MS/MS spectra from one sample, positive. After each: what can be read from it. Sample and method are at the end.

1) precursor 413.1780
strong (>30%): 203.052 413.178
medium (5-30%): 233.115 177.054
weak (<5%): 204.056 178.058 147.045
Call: The ion is C18H30NaO9+. tR 2.2 min.
Fragment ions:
  413.178 = C18H30NaO9+ (precursor)
  233.115 = C12H18NaO3+ (loss of C6H12O6)
  203.052 = C6H12NaO6+
  177.054 = C10H9O3+

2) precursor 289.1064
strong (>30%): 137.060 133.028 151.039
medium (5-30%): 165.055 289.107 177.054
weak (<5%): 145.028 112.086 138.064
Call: C16H17O5+; most likely C16H16O5 as [M+H]+. No structure assigned. Likely class: Stilbenes. tR 2.2 min.
Fragment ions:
  289.107 = C16H17O5+ (precursor)
  177.054 = C10H9O3+ (loss of C6H8O2)
  165.055 = C9H9O3+ (loss of C7H8O2)
  151.039 = C8H7O3+ (loss of C8H10O2)
  137.060 = C8H9O2+ (loss of C8H8O3)
  133.028 = C8H5O2+ (loss of C8H12O3)
Ranked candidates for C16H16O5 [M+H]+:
  1,2-bis(4-hydroxy-3-methoxyphenyl)ethanone, COc1cc(CC(=O)c2ccc(O)c(OC)c2)ccc1O, p=23%
  COc1ccc(C(=O)Cc2ccc(O)c(OC)c2)c(O)c1, p=3%
  not listed, p=74%

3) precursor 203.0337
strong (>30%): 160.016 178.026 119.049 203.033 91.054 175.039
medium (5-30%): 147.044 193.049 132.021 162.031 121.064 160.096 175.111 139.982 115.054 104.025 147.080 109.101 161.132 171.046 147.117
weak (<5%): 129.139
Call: The ion is C11H7O4+. tR 2.2 min.
Fragment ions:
  203.033 = C11H7O4+ (precursor)
  178.026 = C9H6O4+•
  175.039 = C10H7O3+ (loss of CO)
  162.031 = C9H6O3+•
  147.044 = C9H7O2+ (loss of C2O2)
  119.049 = C8H7O+ (loss of C3O3)
  115.054 = C9H7+ (loss of C2O4)

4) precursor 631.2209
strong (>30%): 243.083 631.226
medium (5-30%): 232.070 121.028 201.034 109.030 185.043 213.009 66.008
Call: Unknown. tR 2.2 min.

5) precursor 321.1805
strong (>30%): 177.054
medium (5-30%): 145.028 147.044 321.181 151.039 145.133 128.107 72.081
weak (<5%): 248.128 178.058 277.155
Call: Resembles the [M+H]+ spectrum of Feruloylputrescine (COc1cc(C=CC(=O)NCCCCN)ccc1O, m/z 265.1547); the precursor differs by +C3H4O. (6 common, 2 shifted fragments) So [M+H]+ of C17H24N2O4. The link is tentative. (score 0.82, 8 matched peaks). tR 2.3 min.
Fragment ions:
  321.181 = C17H25N2O4+ (precursor)
  248.128 = C14H18NO3+ (loss of C3H7NO)
  177.054 = C10H9O3+ (loss of C7H16N2O)
  147.044 = C9H7O2+ (loss of C8H18N2O2)
  145.133 = C7H17N2O+ (loss of C10H8O3)
  145.028 = C9H5O2+ (loss of C8H20N2O2)
  128.107 = C7H14NO+ (loss of C10H11NO3)
  72.081 = C4H10N+

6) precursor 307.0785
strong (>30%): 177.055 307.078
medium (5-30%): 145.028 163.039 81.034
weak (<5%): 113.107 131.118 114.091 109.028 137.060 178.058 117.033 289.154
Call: The ion is C13H16NaO7+. This ion alone may not settle the call. tR 2.3 min.
Fragment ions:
  307.078 = C13H16NaO7+ (precursor)
  177.055 = C10H9O3+ (loss of C3H7NaO4)
  163.039 = C9H7O3+ (loss of C4H9NaO4)
  145.028 = C9H5O2+ (loss of C4H11NaO5)
  81.034 = C5H5O+

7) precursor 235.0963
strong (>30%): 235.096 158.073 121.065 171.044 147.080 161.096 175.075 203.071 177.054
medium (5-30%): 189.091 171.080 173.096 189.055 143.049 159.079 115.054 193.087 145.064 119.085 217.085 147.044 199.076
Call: Formula only (level 4): ion C13H15O4+; adduct uncertain. tR 2.3 min.
Fragment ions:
  235.096 = C13H15O4+ (precursor)
  217.085 = C13H13O3+ (loss of H2O)
  203.071 = C12H11O3+ (loss of CH4O)
  199.076 = C13H11O2+ (loss of 2 H2O)
  193.087 = C11H13O3+ (loss of C2H2O)
  189.091 = C12H13O2+ (loss of CH2O2)
  189.055 = C11H9O3+ (loss of C2H6O)
  177.054 = C10H9O3+ (loss of C3H6O)
  175.075 = C11H11O2+ (loss of C2H4O2)
  173.096 = C12H13O+ (loss of CH2O3)
  171.080 = C12H11O+ (loss of CH2O2 + H2O)
  171.044 = C11H7O2+ (loss of C2H8O2)
  161.096 = C11H13O+ (loss of C2H2O3)
  158.073 = C11H10O+•
  147.080 = C10H11O+ (loss of C3H4O3)
  147.044 = C9H7O2+ (loss of C4H8O2)
  145.064 = C10H9O+ (loss of C3H6O3)
  143.049 = C10H7O+ (loss of C3H8O3)
  121.065 = C8H9O+ (loss of C5H6O3)
  119.085 = C9H11+ (loss of C4H4O4)
  115.054 = C9H7+ (loss of C4H8O4)

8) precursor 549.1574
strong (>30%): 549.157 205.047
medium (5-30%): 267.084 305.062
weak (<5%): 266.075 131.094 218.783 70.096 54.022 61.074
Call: C24H30NaO13+; most likely C24H30O13 as [M+Na]+. No structure assigned. tR 2.3 min.
Fragment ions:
  549.157 = C24H30NaO13+ (precursor)
  305.062 = C13H14NaO7+
  267.084 = C11H16NaO6+
  205.047 = C9H10NaO4+
Ranked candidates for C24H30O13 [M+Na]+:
  COc1cc(C(O)C(O)CO)cc(OC)c1OC1OC(COC(=O)c2ccc(O)cc2)C(O)C(O)C1O (in silico), p=18%
  not listed, p=82%

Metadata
Source given for the study: C57BL/6N
MS platform: Q Exactive
Study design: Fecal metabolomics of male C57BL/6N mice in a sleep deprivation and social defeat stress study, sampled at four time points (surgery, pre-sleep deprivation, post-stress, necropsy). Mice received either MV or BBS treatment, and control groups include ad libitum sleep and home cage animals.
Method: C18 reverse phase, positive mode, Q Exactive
Latitude and longitude as deposited: 42.06 N, 87.67 W
Extract: methanol-water (1:1)
Time: post stress
Material: rodent bedding
Dataset: ONR Primary - Stool
